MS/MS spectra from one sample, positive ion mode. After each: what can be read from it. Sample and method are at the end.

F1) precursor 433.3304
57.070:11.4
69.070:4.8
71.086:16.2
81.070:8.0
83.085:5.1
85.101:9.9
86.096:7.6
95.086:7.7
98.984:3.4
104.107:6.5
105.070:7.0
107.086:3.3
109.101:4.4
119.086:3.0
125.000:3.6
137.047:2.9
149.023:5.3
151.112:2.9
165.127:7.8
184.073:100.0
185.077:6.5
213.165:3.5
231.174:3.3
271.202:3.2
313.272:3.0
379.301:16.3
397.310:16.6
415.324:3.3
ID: The ion is best explained as C27H45O4+. tR 13.6 min.
Annotated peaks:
- 57.070 = C4H9+
- 69.070 = C5H9+
- 71.086 = C5H11+
- 81.070 = C6H9+
- 83.085 = C6H11+
- 85.101 = C6H13+
- 95.086 = C7H11+
- 105.070 = C8H9+
- 109.101 = C8H13+
- 149.023 = C8H5O3+
- 165.127 = C11H17O+
- 184.073 = C9H12O4+•
- 397.310 = C27H41O2+ (2 H2O lost)

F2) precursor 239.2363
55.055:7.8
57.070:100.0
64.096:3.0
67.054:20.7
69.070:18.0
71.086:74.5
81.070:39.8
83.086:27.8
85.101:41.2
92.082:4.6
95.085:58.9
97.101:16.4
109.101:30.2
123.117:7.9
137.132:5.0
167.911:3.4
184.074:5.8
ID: Ion formula C16H31O+; adduct and structure open. Class: Fatty Acyls. (p = 1.00). tR 14.0 min.
Annotated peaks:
- 55.055 = C4H7+
- 57.070 = C4H9+
- 67.054 = C5H7+
- 69.070 = C5H9+
- 71.086 = C5H11+
- 81.070 = C6H9+
- 83.086 = C6H11+
- 85.101 = C6H13+
- 95.085 = C7H11+
- 97.101 = C7H13+
- 109.101 = C8H13+
- 123.117 = C9H15+
- 137.132 = C10H17+

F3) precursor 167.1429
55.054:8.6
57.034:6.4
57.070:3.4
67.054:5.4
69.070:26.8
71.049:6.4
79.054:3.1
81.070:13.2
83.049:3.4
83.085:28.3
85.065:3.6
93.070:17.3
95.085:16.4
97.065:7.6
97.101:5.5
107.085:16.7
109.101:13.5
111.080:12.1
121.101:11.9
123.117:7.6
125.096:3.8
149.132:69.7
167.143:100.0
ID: Level 3: related to the [M+H-2H2O]+ ion of 12-Hydroxy lauric acid, O=C(O)CCCCCCCCCCCO, with -CH2 (-14.0157 Da). (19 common, 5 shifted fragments) Ion formula C11H19O+. tR 13.3 min.
Annotated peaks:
- 55.054 = C4H7+
- 57.034 = C3H5O+
- 57.070 = C4H9+
- 67.054 = C5H7+
- 69.070 = C5H9+ (C6H10O lost)
- 71.049 = C4H7O+ (C7H12 lost)
- 79.054 = C6H7+ (C5H12O lost)
- 81.070 = C6H9+ (C5H10O lost)
- 83.049 = C5H7O+ (C6H12 lost)
- 83.085 = C6H11+ (C5H8O lost)
- 85.065 = C5H9O+ (C6H10 lost)
- 93.070 = C7H9+ (C4H10O lost)
- 95.085 = C7H11+ (C4H8O lost)
- 97.065 = C6H9O+ (C5H10 lost)
- 97.101 = C7H13+ (C4H6O lost)
- 107.085 = C8H11+ (C3H8O lost)
- 109.101 = C8H13+ (C3H6O lost)
- 111.080 = C7H11O+ (C4H8 lost)
- 121.101 = C9H13+ (C2H6O lost)
- 123.117 = C9H15+ (C2H4O lost)
- 125.096 = C8H13O+ (C3H6 lost)
- 149.132 = C11H17+ (H2O lost)
- 167.143 = C11H19O+ precursor

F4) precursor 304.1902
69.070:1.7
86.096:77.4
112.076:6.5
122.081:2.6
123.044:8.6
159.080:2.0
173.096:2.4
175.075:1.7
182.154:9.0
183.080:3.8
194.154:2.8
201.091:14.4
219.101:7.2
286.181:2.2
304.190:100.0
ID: Ion formula C18H26NO3+; adduct and structure open. (p = 1.00). tR 13.5 min.
Annotated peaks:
- 86.096 = C5H12N+
- 112.076 = C6H10NO+
- 123.044 = C7H7O2+
- 182.154 = C11H20NO+
- 201.091 = C13H13O2+
- 219.101 = C13H15O3+ (C5H11N lost)
- 304.190 = C18H26NO3+ precursor

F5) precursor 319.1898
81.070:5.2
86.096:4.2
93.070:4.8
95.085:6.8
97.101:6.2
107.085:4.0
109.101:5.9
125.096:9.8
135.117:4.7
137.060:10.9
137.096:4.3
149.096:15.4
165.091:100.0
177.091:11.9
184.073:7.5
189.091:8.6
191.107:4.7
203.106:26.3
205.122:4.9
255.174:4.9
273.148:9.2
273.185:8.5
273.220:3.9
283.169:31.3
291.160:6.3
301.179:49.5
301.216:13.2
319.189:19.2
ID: Ion formula C19H27O4+; adduct and structure open. (p = 1.00). tR 13.8 min.
Annotated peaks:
- 81.070 = C6H9+
- 93.070 = C7H9+
- 95.085 = C7H11+
- 97.101 = C7H13+
- 109.101 = C8H13+
- 125.096 = C8H13O+
- 135.117 = C10H15+
- 137.060 = C8H9O2+
- 137.096 = C9H13O+
- 149.096 = C10H13O+
- 165.091 = C10H13O2+
- 177.091 = C11H13O2+
- 189.091 = C12H13O2+
- 191.107 = C12H15O2+
- 203.106 = C13H15O2+
- 205.122 = C13H17O2+
- 255.174 = C18H23O+ (CH2O2 + H2O lost)
- 273.148 = C17H21O3+ (C2H6O lost)
- 273.185 = C18H25O2+ (CH2O2 lost)
- 283.169 = C19H23O2+ (2 H2O lost)
- 291.160 = C17H23O4+ (C2H4 lost)
- 301.179 = C19H25O3+ (H2O lost)
- 319.189 = C19H27O4+ precursor

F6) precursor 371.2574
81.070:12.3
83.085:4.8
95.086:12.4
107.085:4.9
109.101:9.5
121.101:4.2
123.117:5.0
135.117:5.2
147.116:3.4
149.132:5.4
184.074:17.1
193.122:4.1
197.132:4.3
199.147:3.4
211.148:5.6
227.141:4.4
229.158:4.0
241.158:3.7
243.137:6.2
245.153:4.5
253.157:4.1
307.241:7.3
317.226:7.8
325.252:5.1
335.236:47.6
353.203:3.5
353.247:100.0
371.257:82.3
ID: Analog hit: Deoxycholic acid | CC(CCC(=O)O)C1CCC2C3CCC4CC(O)CCC4(C)C3CC(O)C12C | [M+H-H2O]+ | delta -4.0313 | -H4. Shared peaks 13, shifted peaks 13. Ion formula C24H35O3+. The link is tentative. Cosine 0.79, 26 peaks. tR 13.4 min.
Annotated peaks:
- 81.070 = C6H9+
- 83.085 = C6H11+
- 95.086 = C7H11+
- 107.085 = C8H11+
- 109.101 = C8H13+
- 121.101 = C9H13+
- 123.117 = C9H15+
- 135.117 = C10H15+
- 147.116 = C11H15+
- 149.132 = C11H17+
- 193.122 = C12H17O2+
- 197.132 = C15H17+
- 211.148 = C16H19+
- 229.158 = C16H21O+
- 307.241 = C23H31+ (CH2O2 + H2O lost)
- 317.226 = C24H29+ (3 H2O lost)
- 335.236 = C24H31O+ (2 H2O lost)
- 353.247 = C24H33O2+ (H2O lost)
- 371.257 = C24H35O3+ precursor

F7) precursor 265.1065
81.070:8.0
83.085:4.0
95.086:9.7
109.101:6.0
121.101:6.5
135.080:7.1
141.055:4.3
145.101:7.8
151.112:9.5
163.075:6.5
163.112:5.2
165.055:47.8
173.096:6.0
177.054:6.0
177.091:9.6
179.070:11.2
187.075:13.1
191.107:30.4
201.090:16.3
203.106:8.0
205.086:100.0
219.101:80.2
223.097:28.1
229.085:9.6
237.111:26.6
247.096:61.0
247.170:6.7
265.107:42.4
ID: Ion formula C14H17O5+; adduct and structure open. (p = 1.00). tR 13.4 min.
Annotated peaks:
- 81.070 = C6H9+
- 95.086 = C7H11+
- 109.101 = C8H13+
- 121.101 = C9H13+
- 135.080 = C9H11O+
- 141.055 = C7H9O3+
- 145.101 = C11H13+
- 151.112 = C10H15O+
- 163.075 = C10H11O2+
- 163.112 = C11H15O+
- 165.055 = C9H9O3+
- 173.096 = C12H13O+ (C2H4O4 lost)
- 177.054 = C10H9O3+ (C4H8O2 lost)
- 177.091 = C11H13O2+ (C3H4O3 lost)
- 179.070 = C10H11O3+ (C4H6O2 lost)
- 187.075 = C12H11O2+ (C2H6O3 lost)
- 191.107 = C12H15O2+ (C2H2O3 lost)
- 201.090 = C13H13O2+ (CH2O2 + H2O lost)
- 203.106 = C13H15O2+ (CH2O3 lost)
- 205.086 = C12H13O3+ (C2H4O2 lost)
- 219.101 = C13H15O3+ (CH2O2 lost)
- 223.097 = C12H15O4+ (C2H2O lost)
- 229.085 = C14H13O3+ (2 H2O lost)
- 237.111 = C13H17O4+ (CO lost)
- 247.096 = C14H15O4+ (H2O lost)
- 265.107 = C14H17O5+ precursor

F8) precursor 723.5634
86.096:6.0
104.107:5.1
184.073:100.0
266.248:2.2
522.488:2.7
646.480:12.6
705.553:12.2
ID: Best ion formula, uncertain: C38H80N2O8P+. (p = 0.65). tR 13.9 min.
Annotated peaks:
- 86.096 = C5H12N+
- 104.107 = C5H14NO+
- 184.073 = C5H15NO4P+
- 646.480 = C35H69NO7P+ (C3H11NO lost)
- 705.553 = C38H78N2O7P+ (H2O lost)

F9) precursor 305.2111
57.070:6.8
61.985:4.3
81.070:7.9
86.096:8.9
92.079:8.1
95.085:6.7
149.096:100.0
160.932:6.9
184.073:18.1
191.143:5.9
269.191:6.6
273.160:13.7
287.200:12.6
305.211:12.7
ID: Ion formula C19H29O3+; adduct and structure open. (p = 0.98). tR 13.6 min.
Annotated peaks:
- 57.070 = C4H9+
- 81.070 = C6H9+
- 95.085 = C7H11+
- 149.096 = C10H13O+
- 191.143 = C13H19O+
- 269.191 = C19H25O+ (2 H2O lost)
- 287.200 = C19H27O2+ (H2O lost)
- 305.211 = C19H29O3+ precursor

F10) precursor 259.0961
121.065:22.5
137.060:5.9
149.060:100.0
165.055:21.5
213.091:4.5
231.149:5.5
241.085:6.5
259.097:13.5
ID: Ion formula C15H15O4+; adduct and structure open. Class: Stilbenes. (p = 1.00). tR 13.3 min.
Annotated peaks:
- 121.065 = C8H9O+
- 137.060 = C8H9O2+
- 149.060 = C9H9O2+
- 165.055 = C9H9O3+ (C6H6O lost)
- 213.091 = C14H13O2+ (CH2O2 lost)
- 241.085 = C15H13O3+ (H2O lost)
- 259.097 = C15H15O4+ precursor

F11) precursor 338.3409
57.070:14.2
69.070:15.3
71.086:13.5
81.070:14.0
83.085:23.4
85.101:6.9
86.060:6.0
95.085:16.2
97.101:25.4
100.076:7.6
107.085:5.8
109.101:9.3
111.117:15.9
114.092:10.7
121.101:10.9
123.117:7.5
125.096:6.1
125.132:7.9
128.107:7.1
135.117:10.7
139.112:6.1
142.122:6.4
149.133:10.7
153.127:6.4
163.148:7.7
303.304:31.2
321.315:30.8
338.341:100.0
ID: C22H43NO, seen as [M+H]+: FA 22:1 amide. Class: fatty acid amide. tR 15.0 min.
Annotated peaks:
- 57.070 = C4H9+
- 69.070 = C5H9+
- 71.086 = C5H11+
- 81.070 = C6H9+
- 83.085 = C6H11+
- 85.101 = C6H13+
- 86.060 = C4H8NO+
- 95.085 = C7H11+
- 97.101 = C7H13+
- 100.076 = C5H10NO+
- 107.085 = C8H11+
- 109.101 = C8H13+
- 111.117 = C8H15+
- 114.092 = C6H12NO+
- 121.101 = C9H13+
- 123.117 = C9H15+
- 125.096 = C8H13O+
- 125.132 = C9H17+
- 128.107 = C7H14NO+
- 135.117 = C10H15+
- 139.112 = C9H15O+
- 142.122 = C8H16NO+
- 149.133 = C11H17+
- 163.148 = C12H19+
- 303.304 = C22H39+ (H2O + NH3 lost)
- 321.315 = C22H41O+ (NH3 lost)
- 338.341 = C22H44NO+ precursor

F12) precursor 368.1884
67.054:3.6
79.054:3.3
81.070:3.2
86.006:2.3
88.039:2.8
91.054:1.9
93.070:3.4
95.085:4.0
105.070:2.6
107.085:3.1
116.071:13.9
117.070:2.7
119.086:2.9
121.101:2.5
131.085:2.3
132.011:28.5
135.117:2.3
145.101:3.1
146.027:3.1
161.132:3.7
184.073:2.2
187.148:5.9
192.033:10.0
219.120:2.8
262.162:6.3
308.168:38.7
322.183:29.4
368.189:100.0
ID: C19H30NO4S+; most likely C19H29NO4S as [M+H]+. No structure assigned. (p = 0.90). tR 13.3 min.
Annotated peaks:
- 67.054 = C5H7+
- 79.054 = C6H7+
- 81.070 = C6H9+
- 86.006 = C3H4NS+
- 88.039 = C3H6NO2+
- 91.054 = C7H7+
- 93.070 = C7H9+
- 95.085 = C7H11+
- 105.070 = C8H9+
- 107.085 = C8H11+
- 116.071 = C5H10NO2+
- 117.070 = C9H9+
- 119.086 = C9H11+
- 121.101 = C9H13+
- 131.085 = C10H11+
- 132.011 = C4H6NO2S+
- 135.117 = C10H15+
- 145.101 = C11H13+
- 146.027 = C5H8NO2S+
- 161.132 = C12H17+
- 187.148 = C14H19+
- 192.033 = C6H10NO4S+
- 219.120 = C14H19S+
- 262.162 = C16H24NS+
- 308.168 = C17H26NO2S+ (C2H4O2 lost)
- 322.183 = C18H28NO2S+ (CH2O2 lost)
- 368.189 = C19H30NO4S+ precursor

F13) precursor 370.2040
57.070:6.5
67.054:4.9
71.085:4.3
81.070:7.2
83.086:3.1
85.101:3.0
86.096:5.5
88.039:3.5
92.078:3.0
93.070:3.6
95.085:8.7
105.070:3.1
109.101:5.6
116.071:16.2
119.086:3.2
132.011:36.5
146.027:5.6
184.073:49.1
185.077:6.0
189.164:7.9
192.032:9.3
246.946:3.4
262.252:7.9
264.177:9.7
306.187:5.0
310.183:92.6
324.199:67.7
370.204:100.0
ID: C19H32NO4S+ fits the precursor and fragments; [M+H]+ of C19H31NO4S. Structure not assigned. tR 13.5 min.
Annotated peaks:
- 57.070 = C4H9+
- 67.054 = C5H7+
- 71.085 = C5H11+
- 81.070 = C6H9+
- 86.096 = C5H12N+
- 95.085 = C7H11+
- 109.101 = C8H13+
- 116.071 = C5H10NO2+
- 132.011 = C4H6NO2S+
- 146.027 = C5H8NO2S+
- 184.073 = C9H12O4+•
- 189.164 = C14H21+
- 192.032 = C6H10NO4S+
- 262.252 = C18H32N+
- 264.177 = C16H26NS+
- 310.183 = C17H28NO2S+ (C2H4O2 lost)
- 324.199 = C18H30NO2S+ (CH2O2 lost)
- 370.204 = C19H32NO4S+ precursor

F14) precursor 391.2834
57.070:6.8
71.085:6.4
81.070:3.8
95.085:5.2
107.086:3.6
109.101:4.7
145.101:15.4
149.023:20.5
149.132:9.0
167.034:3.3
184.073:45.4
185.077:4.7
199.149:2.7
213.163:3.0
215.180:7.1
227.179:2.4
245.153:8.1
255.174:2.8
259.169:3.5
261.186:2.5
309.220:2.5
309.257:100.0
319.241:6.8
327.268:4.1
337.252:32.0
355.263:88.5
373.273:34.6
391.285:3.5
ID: 12-Ketolithocholic acid, C24H38O4, [M+H]+, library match (level 2). SMILES CC(CCC(=O)O)C1CCC2C3CCC4CC(O)CCC4(C)C3CC(=O)C12C. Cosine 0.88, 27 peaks. tR 14.1 min.
Annotated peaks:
- 81.070 = C6H9+
- 95.085 = C7H11+
- 107.086 = C8H11+
- 109.101 = C8H13+
- 145.101 = C11H13+
- 149.023 = C8H5O3+
- 149.132 = C11H17+
- 167.034 = C8H7O4+
- 199.149 = C15H19+
- 213.163 = C16H21+
- 215.180 = C16H23+
- 227.179 = C17H23+
- 245.153 = C16H21O2+
- 259.169 = C17H23O2+
- 309.257 = C23H33+ (CH6O4 lost)
- 319.241 = C24H31+ (H8O4 lost)
- 327.268 = C23H35O+ (CH2O2 + H2O lost)
- 337.252 = C24H33O+ (3 H2O lost)
- 355.263 = C24H35O2+ (2 H2O lost)
- 373.273 = C24H37O3+ (H2O lost)
- 391.285 = C24H39O4+ precursor

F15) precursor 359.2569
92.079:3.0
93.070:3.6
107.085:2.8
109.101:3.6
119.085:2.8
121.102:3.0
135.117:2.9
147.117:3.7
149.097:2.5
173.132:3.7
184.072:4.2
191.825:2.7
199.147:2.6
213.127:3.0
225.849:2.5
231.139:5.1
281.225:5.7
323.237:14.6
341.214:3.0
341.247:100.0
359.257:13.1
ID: Level 3: related to the [M+H-H2O]+ ion of 12-Ketolithocholic acid, CC(CCC(=O)O)C1CCC2C3CCC4CC(O)CCC4(C)C3CC(=O)C12C, with -CH2 (-14.0157 Da). (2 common, 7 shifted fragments) That gives C23H35O3+. The link is tentative. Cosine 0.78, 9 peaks. tR 13.4 min.
Annotated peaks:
- 93.070 = C7H9+
- 107.085 = C8H11+
- 109.101 = C8H13+
- 119.085 = C9H11+
- 121.102 = C9H13+
- 135.117 = C10H15+
- 147.117 = C11H15+
- 173.132 = C13H17+
- 199.147 = C15H19+
- 323.237 = C23H31O+ (2 H2O lost)
- 341.247 = C23H33O2+ (H2O lost)
- 359.257 = C23H35O3+ precursor

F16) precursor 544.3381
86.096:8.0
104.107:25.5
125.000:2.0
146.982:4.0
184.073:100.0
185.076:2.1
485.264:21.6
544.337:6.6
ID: Ion formula C26H52NNaO7P+; adduct and structure open. This ion alone may not settle the call. (p = 0.95). tR 13.6 min.
Annotated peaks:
- 86.096 = C5H12N+
- 104.107 = C5H14NO+
- 146.982 = C2H5NaO4P+
- 485.264 = C23H43NaO7P+ (C3H9N lost)
- 544.337 = C26H52NNaO7P+ precursor

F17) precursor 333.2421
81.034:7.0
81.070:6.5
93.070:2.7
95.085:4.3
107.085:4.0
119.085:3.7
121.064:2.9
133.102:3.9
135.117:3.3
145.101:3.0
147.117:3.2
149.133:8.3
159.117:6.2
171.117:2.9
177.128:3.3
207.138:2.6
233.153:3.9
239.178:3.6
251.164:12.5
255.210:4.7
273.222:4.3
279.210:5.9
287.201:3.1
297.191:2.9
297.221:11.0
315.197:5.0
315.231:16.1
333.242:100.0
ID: Ion formula C21H33O3+; adduct and structure open. Class: Steroids and steroid derivatives. (p = 1.00). tR 13.2 min.
Annotated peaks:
- 81.034 = C5H5O+
- 81.070 = C6H9+
- 93.070 = C7H9+
- 95.085 = C7H11+
- 107.085 = C8H11+
- 119.085 = C9H11+
- 121.064 = C8H9O+
- 133.102 = C10H13+
- 135.117 = C10H15+
- 145.101 = C11H13+
- 147.117 = C11H15+
- 149.133 = C11H17+
- 159.117 = C12H15+
- 171.117 = C13H15+
- 177.128 = C12H17O+
- 207.138 = C13H19O2+
- 233.153 = C15H21O2+
- 251.164 = C15H23O3+ (C6H10 lost)
- 255.210 = C19H27+ (C2H6O3 lost)
- 279.210 = C21H27+ (3 H2O lost)
- 287.201 = C19H27O2+ (C2H6O lost)
- 297.221 = C21H29O+ (2 H2O lost)
- 315.231 = C21H31O2+ (H2O lost)
- 333.242 = C21H33O3+ precursor

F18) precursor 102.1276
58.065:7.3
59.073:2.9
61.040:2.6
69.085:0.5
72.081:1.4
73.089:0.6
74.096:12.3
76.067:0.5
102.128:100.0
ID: Ion formula C6H16N+; adduct and structure open. Class: Organonitrogen compounds. (p = 1.00). tR 17.1 min.
Annotated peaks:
- 58.065 = C3H8N+ (C3H8 lost)
- 72.081 = C4H10N+ (C2H6 lost)
- 74.096 = C4H12N+ (C2H4 lost)
- 102.128 = C6H16N+ precursor

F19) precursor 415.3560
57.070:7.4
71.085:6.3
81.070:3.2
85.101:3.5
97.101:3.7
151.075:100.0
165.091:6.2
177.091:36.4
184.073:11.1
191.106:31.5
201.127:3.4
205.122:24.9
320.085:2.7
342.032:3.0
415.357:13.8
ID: Ion formula C28H47O2+; adduct and structure open. (p = 0.99). tR 17.0 min.
Annotated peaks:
- 57.070 = C4H9+
- 71.085 = C5H11+
- 151.075 = C9H11O2+
- 165.091 = C10H13O2+
- 177.091 = C11H13O2+
- 191.106 = C12H15O2+
- 205.122 = C13H17O2+
- 415.357 = C28H47O2+ precursor

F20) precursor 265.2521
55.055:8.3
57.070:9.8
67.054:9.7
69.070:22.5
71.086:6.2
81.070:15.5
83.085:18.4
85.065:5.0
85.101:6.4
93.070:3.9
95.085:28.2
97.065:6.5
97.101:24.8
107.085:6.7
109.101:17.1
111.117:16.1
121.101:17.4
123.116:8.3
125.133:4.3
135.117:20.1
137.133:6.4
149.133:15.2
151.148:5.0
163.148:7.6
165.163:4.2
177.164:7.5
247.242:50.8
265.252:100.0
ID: Lipid FA 18:1 (C18H34O2, [M+H-H2O]+), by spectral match. Belongs to fatty acid. tR 15.0 min.
Annotated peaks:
- 55.055 = C4H7+
- 57.070 = C4H9+
- 67.054 = C5H7+
- 69.070 = C5H9+
- 71.086 = C5H11+
- 81.070 = C6H9+
- 83.085 = C6H11+
- 85.065 = C5H9O+
- 85.101 = C6H13+
- 93.070 = C7H9+
- 95.085 = C7H11+
- 97.065 = C6H9O+
- 97.101 = C7H13+
- 107.085 = C8H11+
- 109.101 = C8H13+
- 111.117 = C8H15+
- 121.101 = C9H13+
- 123.116 = C9H15+
- 125.133 = C9H17+
- 135.117 = C10H15+
- 137.133 = C10H17+
- 149.133 = C11H17+
- 151.148 = C11H19+
- 163.148 = C12H19+
- 165.163 = C12H21+
- 177.164 = C13H21+ (C5H12O lost)
- 247.242 = C18H31+ (H2O lost)
- 265.252 = C18H33O+ precursor

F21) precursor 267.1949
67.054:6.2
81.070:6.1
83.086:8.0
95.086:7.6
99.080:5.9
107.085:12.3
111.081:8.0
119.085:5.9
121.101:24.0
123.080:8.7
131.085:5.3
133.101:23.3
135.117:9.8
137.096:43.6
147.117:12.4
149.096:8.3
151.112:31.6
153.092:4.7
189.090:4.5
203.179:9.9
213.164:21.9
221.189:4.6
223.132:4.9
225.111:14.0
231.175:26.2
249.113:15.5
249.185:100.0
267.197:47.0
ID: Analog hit: FA 18:2;O | [M+H]+ | delta -30.0470 | -C2H6. (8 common, 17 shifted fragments) Ion C16H27O3+, neutral C16H26O3. Treat the relationship as a lead only. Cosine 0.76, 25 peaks. tR 13.2 min.
Annotated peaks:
- 67.054 = C5H7+
- 81.070 = C6H9+
- 83.086 = C6H11+
- 95.086 = C7H11+
- 99.080 = C6H11O+
- 107.085 = C8H11+
- 111.081 = C7H11O+
- 119.085 = C9H11+
- 121.101 = C9H13+
- 123.080 = C8H11O+
- 131.085 = C10H11+
- 133.101 = C10H13+
- 135.117 = C10H15+
- 137.096 = C9H13O+
- 147.117 = C11H15+
- 149.096 = C10H13O+
- 151.112 = C10H15O+
- 203.179 = C15H23+ (CH2O2 + H2O lost)
- 213.164 = C16H21+ (3 H2O lost)
- 221.189 = C15H25O+ (CH2O2 lost)
- 231.175 = C16H23O+ (2 H2O lost)
- 249.185 = C16H25O2+ (H2O lost)
- 267.197 = C16H27O3+ precursor

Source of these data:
Organism or sample type: Homo sapiens
Method: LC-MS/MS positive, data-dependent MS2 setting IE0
Treatment: omnivore diet
Extract: wet
Material: stool
Data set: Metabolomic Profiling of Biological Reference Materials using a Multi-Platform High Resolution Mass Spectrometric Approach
